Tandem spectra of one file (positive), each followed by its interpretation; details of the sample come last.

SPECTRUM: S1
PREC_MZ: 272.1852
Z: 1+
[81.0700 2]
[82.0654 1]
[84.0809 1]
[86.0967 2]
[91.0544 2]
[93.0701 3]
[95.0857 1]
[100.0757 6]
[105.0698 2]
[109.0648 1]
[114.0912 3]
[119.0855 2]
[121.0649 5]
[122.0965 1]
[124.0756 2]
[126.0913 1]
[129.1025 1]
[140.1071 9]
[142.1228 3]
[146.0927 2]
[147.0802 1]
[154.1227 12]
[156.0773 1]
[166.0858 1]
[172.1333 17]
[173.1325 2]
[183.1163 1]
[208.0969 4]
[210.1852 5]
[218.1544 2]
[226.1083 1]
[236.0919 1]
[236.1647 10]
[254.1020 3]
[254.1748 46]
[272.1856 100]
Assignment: Composition C14H26NO4+; not identified further. Estimated probability 0.98. Eluted at 183 s.
Peak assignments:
- m/z 81.0700 C6H9+
- m/z 93.0701 C7H9+
- m/z 100.0757 C5H10NO+
- m/z 114.0912 C6H12NO+
- m/z 119.0855 C9H11+
- m/z 121.0649 C8H9O+
- m/z 140.1071 C8H14NO+
- m/z 142.1228 C8H16NO+
- m/z 154.1227 C9H16NO+
- m/z 172.1333 C9H18NO2+
- m/z 210.1852 C13H24NO+
- m/z 218.1544 C14H20NO+
- m/z 236.1647 C14H22NO2+
- m/z 254.1748 C14H24NO3+
- m/z 272.1856 precursor

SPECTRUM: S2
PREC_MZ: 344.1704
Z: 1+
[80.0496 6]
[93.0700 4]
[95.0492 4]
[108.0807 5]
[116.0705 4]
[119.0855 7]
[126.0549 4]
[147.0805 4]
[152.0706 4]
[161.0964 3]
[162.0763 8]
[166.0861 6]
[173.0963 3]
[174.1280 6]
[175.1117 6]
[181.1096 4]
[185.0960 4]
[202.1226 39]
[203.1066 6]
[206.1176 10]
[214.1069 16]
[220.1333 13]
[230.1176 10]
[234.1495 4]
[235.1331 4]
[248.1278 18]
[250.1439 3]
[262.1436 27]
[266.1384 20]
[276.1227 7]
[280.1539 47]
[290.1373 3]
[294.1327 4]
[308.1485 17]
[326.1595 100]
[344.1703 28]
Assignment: Composition C16H26NO7+; not identified further. Estimated probability 1.00. Eluted at 183 s.
Peak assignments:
- m/z 80.0496 C5H6N+
- m/z 108.0807 C7H10N+
- m/z 116.0705 C5H10NO2+
- m/z 119.0855 C9H11+
- m/z 126.0549 C6H8NO2+
- m/z 147.0805 C10H11O+
- m/z 162.0763 C6H12NO4+
- m/z 166.0861 C9H12NO2+
- m/z 174.1280 C12H16N+
- m/z 175.1117 C12H15O+
- m/z 202.1226 C13H16NO+
- m/z 203.1066 C13H15O2+
- m/z 206.1176 C12H16NO2+
- m/z 214.1069 C10H16NO4+
- m/z 220.1333 C13H18NO2+
- m/z 230.1176 C14H16NO2+
- m/z 248.1278 C14H18NO3+
- m/z 262.1436 C15H20NO3+
- m/z 266.1384 C14H20NO4+
- m/z 276.1227 C15H18NO4+
- m/z 280.1539 C15H22NO4+
- m/z 308.1485 C16H22NO5+
- m/z 326.1595 C16H24NO6+
- m/z 344.1703 precursor

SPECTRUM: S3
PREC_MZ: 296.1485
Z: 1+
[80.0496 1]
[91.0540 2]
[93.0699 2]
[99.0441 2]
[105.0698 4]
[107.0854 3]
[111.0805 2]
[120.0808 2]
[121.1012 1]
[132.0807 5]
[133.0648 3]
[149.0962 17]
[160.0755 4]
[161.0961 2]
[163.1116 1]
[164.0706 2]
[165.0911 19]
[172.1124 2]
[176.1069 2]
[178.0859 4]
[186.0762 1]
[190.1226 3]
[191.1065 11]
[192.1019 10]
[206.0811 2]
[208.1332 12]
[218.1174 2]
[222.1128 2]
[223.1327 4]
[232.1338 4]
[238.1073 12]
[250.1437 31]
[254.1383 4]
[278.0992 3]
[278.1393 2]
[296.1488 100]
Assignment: C15H22NO5+; most likely C15H21NO5 as [M+H]+. No structure assigned. Estimated probability 0.90. Eluted at 184 s.
Peak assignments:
- m/z 80.0496 C5H6N+
- m/z 91.0540 C7H7+
- m/z 93.0699 C7H9+
- m/z 99.0441 C5H7O2+
- m/z 105.0698 C8H9+
- m/z 107.0854 C8H11+
- m/z 111.0805 C7H11O+
- m/z 120.0808 C8H10N+
- m/z 132.0807 C9H10N+
- m/z 133.0648 C9H9O+
- m/z 149.0962 C10H13O+
- m/z 160.0755 C10H10NO+
- m/z 161.0961 C11H13O+
- m/z 163.1116 C11H15O+
- m/z 164.0706 C9H10NO2+
- m/z 165.0911 C10H13O2+
- m/z 172.1124 C12H14N+
- m/z 176.1069 C11H14NO+
- m/z 178.0859 C10H12NO2+
- m/z 186.0762 C8H12NO4+
- m/z 190.1226 C12H16NO+
- m/z 191.1065 C12H15O2+
- m/z 192.1019 C11H14NO2+
- m/z 206.0811 C11H12NO3+
- m/z 208.1332 C12H18NO2+
- m/z 218.1174 C13H16NO2+
- m/z 222.1128 C12H16NO3+
- m/z 223.1327 C13H19O3+
- m/z 232.1338 C14H18NO2+
- m/z 238.1073 C12H16NO4+
- m/z 250.1437 C14H20NO3+
- m/z 254.1383 C13H20NO4+
- m/z 278.1393 C15H20NO4+
- m/z 296.1488 precursor

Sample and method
Source given for the study: environmental samples
Acquired on: Q Exactive
Study design: Non-targeted LC-MS/MS of solid-phase extracted (PPL) dissolved organic matter from marine community metabolomes of the California Current Ecosystem. The runs are field samples along a cruise, with blanks and QC runs; no experimental contrast is designed.
This injection: method: C18 reverse phase, positive ESI, Q Exactive; latitude and longitude as deposited: 34.85 N, 121.58 W; material: seawater dissolved organic matter; extract: PPL solid-phase extraction, methanol elution
Dataset: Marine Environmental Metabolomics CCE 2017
